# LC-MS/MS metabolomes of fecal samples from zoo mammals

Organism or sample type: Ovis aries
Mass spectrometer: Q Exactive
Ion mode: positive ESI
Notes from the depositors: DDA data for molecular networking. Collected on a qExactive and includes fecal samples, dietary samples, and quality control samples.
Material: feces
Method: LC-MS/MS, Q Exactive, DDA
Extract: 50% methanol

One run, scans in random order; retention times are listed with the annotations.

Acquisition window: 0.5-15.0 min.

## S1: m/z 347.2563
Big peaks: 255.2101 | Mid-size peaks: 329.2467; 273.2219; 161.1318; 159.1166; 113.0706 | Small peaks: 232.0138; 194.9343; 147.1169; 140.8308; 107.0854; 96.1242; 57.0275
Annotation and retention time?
The ion is C22H35O3+. Estimated probability 1.00. RT 6.60 min.
Peak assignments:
107.0854 C8H11+
147.1169 C11H15+
159.1166 C12H15+ loss of C10H20O3
161.1318 C12H17+ loss of C10H18O3
255.2101 C19H27+ loss of C3H8O3
273.2219 C19H29O+ loss of C3H6O2
329.2467 C22H33O2+ loss of H2O

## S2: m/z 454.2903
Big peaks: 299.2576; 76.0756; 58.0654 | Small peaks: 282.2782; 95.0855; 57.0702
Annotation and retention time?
Likely formula C21H44NO7P ([M+H]+, ion C21H45NO7P+). Class: Glycerophospholipids. Estimated probability 0.96. RT 6.45 min.
Peak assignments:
58.0654 C3H8N+
76.0756 C3H10NO+
95.0855 C7H11+
282.2782 C18H36NO+ loss of C3H9O6P
299.2576 C18H35O3+ loss of C3H10NO4P
Possible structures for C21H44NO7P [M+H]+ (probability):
CCC(C)CCCCCCCCCCC(=O)OCC(O)COP(=O)(O)OCCNC, p=0.14
CCCCCCCCCCCCCCC(=O)OCC(O)COP(=O)(O)OCCNC (in silico), p=0.12
something else, p=0.74

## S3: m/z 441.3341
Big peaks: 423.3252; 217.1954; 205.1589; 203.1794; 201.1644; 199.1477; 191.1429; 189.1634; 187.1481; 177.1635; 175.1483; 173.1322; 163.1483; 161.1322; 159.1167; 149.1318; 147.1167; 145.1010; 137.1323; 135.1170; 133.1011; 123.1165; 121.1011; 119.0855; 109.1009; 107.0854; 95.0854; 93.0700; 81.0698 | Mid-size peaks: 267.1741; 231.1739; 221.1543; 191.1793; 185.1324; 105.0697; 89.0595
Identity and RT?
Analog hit: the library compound | CC(=CCCC(C)C1CCC2(C)C3=CCC4C(C)(C)C(=O)CCC4(C)C3CCC12C)C(=O)O | [M+H]+ | delta -14.0157 | -CH2. Ion C29H45O3+, neutral C29H44O3. Most simply one CH2 fewer (demethylated form or lower homolog), position undetermined. Treat the relationship as a lead only. RT 6.73 min.
Peak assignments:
81.0698 C6H9+
93.0700 C7H9+
95.0854 C7H11+
105.0697 C8H9+
107.0854 C8H11+
109.1009 C8H13+
119.0855 C9H11+
121.1011 C9H13+
123.1165 C9H15+
133.1011 C10H13+
135.1170 C10H15+
137.1323 C10H17+
145.1010 C11H13+
147.1167 C11H15+
149.1318 C11H17+
159.1167 C12H15+
161.1322 C12H17+
163.1483 C12H19+
173.1322 C13H17+
175.1483 C13H19+
185.1324 C14H17+
187.1481 C14H19+
189.1634 C14H21+
191.1429 C13H19O+
199.1477 C15H19+
201.1644 C15H21+
203.1794 C15H23+
205.1589 C14H21O+
221.1543 C14H21O2+
423.3252 C29H43O2+ loss of H2O

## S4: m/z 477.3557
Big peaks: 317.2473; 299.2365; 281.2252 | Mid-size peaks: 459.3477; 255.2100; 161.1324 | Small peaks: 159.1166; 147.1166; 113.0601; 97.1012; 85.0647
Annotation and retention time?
The ion is C29H49O5+. Estimated probability 0.98. RT 7.64 min.
Peak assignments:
113.0601 C6H9O2+
147.1166 C11H15+
161.1324 C12H17+
255.2100 C19H27+
299.2365 C21H31O+ loss of C8H18O4
317.2473 C21H33O2+ loss of C8H16O3
459.3477 C29H47O4+ loss of H2O

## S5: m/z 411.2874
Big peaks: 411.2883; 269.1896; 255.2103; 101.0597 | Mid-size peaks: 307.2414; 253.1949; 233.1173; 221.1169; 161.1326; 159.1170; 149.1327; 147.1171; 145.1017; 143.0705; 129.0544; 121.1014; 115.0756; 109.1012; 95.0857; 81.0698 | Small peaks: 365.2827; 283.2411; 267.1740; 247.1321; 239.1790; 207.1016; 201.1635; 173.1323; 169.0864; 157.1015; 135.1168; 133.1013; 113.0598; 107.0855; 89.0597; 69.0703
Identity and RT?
The ion is C27H39O3+. Estimated probability 0.93. RT 7.75 min.
Peak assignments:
69.0703 C5H9+
81.0698 C6H9+
95.0857 C7H11+
101.0597 C5H9O2+
107.0855 C8H11+
109.1012 C8H13+
113.0598 C6H9O2+
115.0756 C6H11O2+
121.1014 C9H13+
129.0544 C6H9O3+
133.1013 C10H13+
135.1168 C10H15+
143.0705 C7H11O3+
145.1017 C11H13+
147.1171 C11H15+
149.1327 C11H17+
157.1015 C12H13+
159.1170 C12H15+
161.1326 C12H17+
169.0864 C9H13O3+
173.1323 C13H17+
201.1635 C15H21+
207.1016 C12H15O3+
221.1169 C13H17O3+ loss of C14H22
233.1173 C14H17O3+ loss of C13H22
239.1790 C18H23+ loss of C9H16O3
247.1321 C15H19O3+ loss of C12H20
253.1949 C19H25+ loss of C8H14O3
255.2103 C19H27+ loss of C8H12O3
267.1740 C19H23O+ loss of C8H16O2
269.1896 C19H25O+ loss of C8H14O2
283.2411 C21H31+ loss of C6H8O3
307.2414 C23H31+ loss of C4H8O3
365.2827 C26H37O+ loss of CH2O2
411.2883 C27H39O3+ (precursor)

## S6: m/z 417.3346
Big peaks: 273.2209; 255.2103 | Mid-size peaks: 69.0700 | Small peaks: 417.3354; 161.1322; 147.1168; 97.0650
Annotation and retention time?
[M+H]+ of Tigogenin (C27H44O3); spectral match. C1(O)CCC2(C)C(CCC3C2CCC2(C)C3CC3OC4(CCC(C)CO4)C(C)C32)C1. RT 9.90 min.
Peak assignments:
69.0700 C5H9+
97.0650 C6H9O+
147.1168 C11H15+
161.1322 C12H17+
255.2103 C19H27+ loss of C8H18O3
273.2209 C19H29O+ loss of C8H16O2
417.3354 C27H45O3+ (precursor)

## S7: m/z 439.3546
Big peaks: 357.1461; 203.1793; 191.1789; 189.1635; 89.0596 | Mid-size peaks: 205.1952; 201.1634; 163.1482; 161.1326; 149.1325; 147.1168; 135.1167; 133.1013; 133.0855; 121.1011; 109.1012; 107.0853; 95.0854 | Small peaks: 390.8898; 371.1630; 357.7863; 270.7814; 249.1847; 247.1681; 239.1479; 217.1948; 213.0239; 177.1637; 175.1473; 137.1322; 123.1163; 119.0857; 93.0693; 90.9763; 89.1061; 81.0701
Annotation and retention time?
The ion is C30H47O2+. Estimated probability 1.00. RT 8.51 min.
Peak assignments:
93.0693 C7H9+
95.0854 C7H11+
107.0853 C8H11+
109.1012 C8H13+
119.0857 C9H11+
121.1011 C9H13+
123.1163 C9H15+
133.1013 C10H13+
135.1167 C10H15+
137.1322 C10H17+
147.1168 C11H15+
149.1325 C11H17+
161.1326 C12H17+
163.1482 C12H19+
189.1635 C14H21+
191.1789 C14H23+
201.1634 C15H21+
203.1793 C15H23+
205.1952 C15H25+
217.1948 C16H25+
249.1847 C16H25O2+ loss of C14H22
Possible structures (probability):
Oleanolic acid, CC1(C)CCC2(C(=O)O)CCC3(C)C(=CCC4C5(C)CCC(O)C(C)(C)C5CCC43C)C2C1 as [M+H-H2O]+, p=0.17
CC(C)C1=C2CCC3(C)C(CCC4C5C6OC(=O)C5(CCC6(C)C)CCC43C)C2(C)CC1 as [M+H]+, p=0.06
Ursolic acid (Malol), CC1CC(C(=O)O)C2CCC3(C)C(=CCC4C5(C)CCC(O)C(C)(C)C5CCC43C)C2C1C as [M+H-H2O]+, p=0.05
CC1(C)CCC2(C(=O)O)CCC3(C)C(=CCC4C5(C)CC=CC(C)(C)C5CCC43C)C2C1 as [M+H]+, p=0.04
Dulcioic acid, CC1C(C(=O)O)CCC2(C)CCC3(C)C(=CCC4C5(C)CCC(O)C(C)(C)C5CCC43C)C12 as [M+H-H2O]+, p=0.04
something else, p=0.64

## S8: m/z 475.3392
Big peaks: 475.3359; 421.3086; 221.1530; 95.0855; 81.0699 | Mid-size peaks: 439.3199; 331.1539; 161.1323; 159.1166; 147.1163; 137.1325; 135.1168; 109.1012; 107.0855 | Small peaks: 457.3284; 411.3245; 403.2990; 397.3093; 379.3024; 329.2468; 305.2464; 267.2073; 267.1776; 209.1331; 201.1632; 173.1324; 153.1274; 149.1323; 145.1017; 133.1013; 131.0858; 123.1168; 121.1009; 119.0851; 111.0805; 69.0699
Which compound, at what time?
The ion is C29H47O5+. Estimated probability 0.99. RT 6.82 min.
Peak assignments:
69.0699 C5H9+
81.0699 C6H9+
95.0855 C7H11+
107.0855 C8H11+
109.1012 C8H13+
111.0805 C7H11O+
119.0851 C9H11+
121.1009 C9H13+
123.1168 C9H15+
131.0858 C10H11+
133.1013 C10H13+
135.1168 C10H15+
137.1325 C10H17+
145.1017 C11H13+
147.1163 C11H15+
149.1323 C11H17+
153.1274 C10H17O+
159.1166 C12H15+
161.1323 C12H17+
173.1324 C13H17+
201.1632 C15H21+
209.1331 C16H17+
221.1530 C14H21O2+
305.2464 C20H33O2+ loss of C9H14O3
329.2468 C22H33O2+ loss of C7H14O3
397.3093 C27H41O2+ loss of C2H6O3
403.2990 C29H39O+ loss of H8O4
411.3245 C28H43O2+ loss of CH2O2 + H2O
421.3086 C29H41O2+ loss of 3 H2O
439.3199 C29H43O3+ loss of 2 H2O
475.3359 C29H47O5+ (precursor)

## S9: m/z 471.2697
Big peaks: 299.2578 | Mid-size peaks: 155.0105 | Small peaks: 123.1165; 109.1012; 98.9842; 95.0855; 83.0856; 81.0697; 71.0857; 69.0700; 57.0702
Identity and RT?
Lipid LPG 15:0 (C21H43O9P, [M+H]+); chains and positions are not fixed. Estimated probability 0.94. RT 7.31 min.
Peak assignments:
57.0702 C4H9+
69.0700 C5H9+
81.0697 C6H9+
83.0856 C6H11+
95.0855 C7H11+
98.9842 H4O4P+
109.1012 C8H13+
123.1165 C9H15+
155.0105 C3H8O5P+
299.2578 C18H35O3+ loss of C3H9O6P

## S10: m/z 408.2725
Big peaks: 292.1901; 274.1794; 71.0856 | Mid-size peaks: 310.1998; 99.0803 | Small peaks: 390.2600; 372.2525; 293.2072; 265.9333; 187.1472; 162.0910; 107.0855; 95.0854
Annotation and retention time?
Likely formula C23H37NO5 ([M+H]+, ion C23H38NO5+). Estimated probability 0.84. RT 6.84 min.
Peak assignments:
71.0856 C5H11+
99.0803 C6H11O+
162.0910 C10H12NO+
187.1472 C14H19+
274.1794 C17H24NO2+ loss of C6H14O3
292.1901 C17H26NO3+ loss of C6H12O2
310.1998 C17H28NO4+ loss of C6H10O
372.2525 C23H34NO3+ loss of 2 H2O

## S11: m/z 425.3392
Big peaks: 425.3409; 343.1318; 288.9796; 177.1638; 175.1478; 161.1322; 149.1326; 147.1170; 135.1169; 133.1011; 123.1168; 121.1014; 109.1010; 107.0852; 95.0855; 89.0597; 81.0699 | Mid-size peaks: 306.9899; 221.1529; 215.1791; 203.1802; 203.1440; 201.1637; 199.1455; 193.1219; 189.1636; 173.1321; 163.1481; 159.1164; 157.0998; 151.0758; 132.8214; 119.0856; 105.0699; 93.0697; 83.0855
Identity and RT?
The ion is C29H45O2+. Estimated probability 0.99. RT 7.24 min.
Peak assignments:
81.0699 C6H9+
83.0855 C6H11+
93.0697 C7H9+
95.0855 C7H11+
105.0699 C8H9+
107.0852 C8H11+
109.1010 C8H13+
119.0856 C9H11+
121.1014 C9H13+
123.1168 C9H15+
133.1011 C10H13+
135.1169 C10H15+
147.1170 C11H15+
149.1326 C11H17+
151.0758 C9H11O2+
159.1164 C12H15+
161.1322 C12H17+
163.1481 C12H19+
173.1321 C13H17+
175.1478 C13H19+
177.1638 C13H21+
189.1636 C14H21+
193.1219 C12H17O2+
201.1637 C15H21+
203.1802 C15H23+
215.1791 C16H23+
221.1529 C14H21O2+
425.3409 C29H45O2+ (precursor)

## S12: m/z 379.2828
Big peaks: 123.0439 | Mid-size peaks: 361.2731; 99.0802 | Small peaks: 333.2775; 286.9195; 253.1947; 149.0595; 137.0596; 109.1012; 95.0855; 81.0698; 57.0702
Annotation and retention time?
The ion is C23H39O4+. Estimated probability 1.00. RT 7.52 min.
Peak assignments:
81.0698 C6H9+
95.0855 C7H11+
99.0802 C6H11O+
109.1012 C8H13+
123.0439 C7H7O2+
149.0595 C9H9O2+
361.2731 C23H37O3+ loss of H2O

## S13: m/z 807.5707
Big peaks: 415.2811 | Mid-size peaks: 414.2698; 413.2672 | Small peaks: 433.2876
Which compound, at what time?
The ion is C48H80NaO8+. Estimated probability 1.00. RT 6.68 min.
Peak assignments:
415.2811 C24H40NaO4+

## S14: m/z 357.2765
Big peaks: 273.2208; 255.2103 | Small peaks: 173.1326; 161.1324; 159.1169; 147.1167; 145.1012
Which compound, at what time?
The ion is C24H37O2+. Estimated probability 0.99. RT 8.21 min.
Peak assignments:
147.1167 C11H15+
159.1169 C12H15+ loss of C12H22O2
161.1324 C12H17+ loss of C12H20O2
173.1326 C13H17+ loss of C11H20O2
255.2103 C19H27+ loss of C5H10O2
273.2208 C19H29O+ loss of C5H8O
Possible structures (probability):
3-(Tetrahydro-2H-pyran-2-yloxy)androst-5-en-17-ol, CC12CCC(OC3CCCCO3)CC1=CCC1C2CCC2(C)C(O)CCC12 as [M+H-H2O]+, p=0.04
CC12CCC(OC3=CCCC3)CC1=CCC1C2CCC2(C)C(O)CCC12 as [M+H]+ (in silico), p=0.04
CC12CCC3C(CCC4=CCCCC43CO)C1CCC2OC1=CCCC1 as [M+H]+, p=0.03
something else, p=0.89

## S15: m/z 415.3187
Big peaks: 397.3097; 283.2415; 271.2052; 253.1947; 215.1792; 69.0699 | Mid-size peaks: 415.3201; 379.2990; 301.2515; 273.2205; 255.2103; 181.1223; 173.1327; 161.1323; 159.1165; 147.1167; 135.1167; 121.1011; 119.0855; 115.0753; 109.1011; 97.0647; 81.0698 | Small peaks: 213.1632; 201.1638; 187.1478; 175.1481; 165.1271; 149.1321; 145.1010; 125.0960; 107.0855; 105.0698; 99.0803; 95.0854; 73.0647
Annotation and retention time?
Level 3: related to the [M+H]+ ion of 24-oxocholesterol (LMST01010133), CC(C)C(=O)CCC(C)C1CCC2C3CC=C4CC(O)CCC4(C)C3CCC12C, with +O -H2 (+13.9793 Da). That gives C27H42O3 ([M+H]+). Treat the relationship as a lead only. RT 7.53 min.
Peak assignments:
69.0699 C5H9+
81.0698 C6H9+
95.0854 C7H11+
105.0698 C8H9+
107.0855 C8H11+
109.1011 C8H13+
119.0855 C9H11+
121.1011 C9H13+
125.0960 C8H13O+
135.1167 C10H15+
145.1010 C11H13+
147.1167 C11H15+
149.1321 C11H17+
159.1165 C12H15+
161.1323 C12H17+
173.1327 C13H17+
175.1481 C13H19+
187.1478 C14H19+
201.1638 C15H21+
213.1632 C16H21+
215.1792 C16H23+
253.1947 C19H25+ loss of C8H18O3
255.2103 C19H27+ loss of C8H16O3
271.2052 C19H27O+ loss of C8H16O2
273.2205 C19H29O+ loss of C8H14O2
283.2415 C21H31+ loss of C6H12O3
379.2990 C27H39O+ loss of 2 H2O
397.3097 C27H41O2+ loss of H2O
415.3201 C27H43O3+ (precursor)

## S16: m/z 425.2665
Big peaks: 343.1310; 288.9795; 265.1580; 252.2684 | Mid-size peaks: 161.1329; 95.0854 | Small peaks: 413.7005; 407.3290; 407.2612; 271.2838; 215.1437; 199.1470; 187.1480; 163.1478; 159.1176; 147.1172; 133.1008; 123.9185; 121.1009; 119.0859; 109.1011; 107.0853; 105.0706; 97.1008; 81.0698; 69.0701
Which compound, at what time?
The ion is C27H37O4+. Estimated probability 0.94. RT 6.72 min.
Peak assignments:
69.0701 C5H9+
81.0698 C6H9+
95.0854 C7H11+
97.1008 C7H13+
105.0706 C8H9+
107.0853 C8H11+
109.1011 C8H13+
119.0859 C9H11+
121.1009 C9H13+
133.1008 C10H13+
147.1172 C11H15+
159.1176 C12H15+
161.1329 C12H17+
163.1478 C12H19+
187.1480 C14H19+
215.1437 C15H19O+
265.1580 C19H21O+ loss of C8H16O3

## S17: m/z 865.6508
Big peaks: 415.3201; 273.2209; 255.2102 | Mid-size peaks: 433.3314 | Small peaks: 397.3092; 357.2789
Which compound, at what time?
The ion is C54H89O8+. Estimated probability 0.91. RT 7.72 min.
Peak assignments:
255.2102 C19H27+
273.2209 C19H29O+
357.2789 C24H37O2+
415.3201 C27H43O3+
433.3314 C27H45O4+
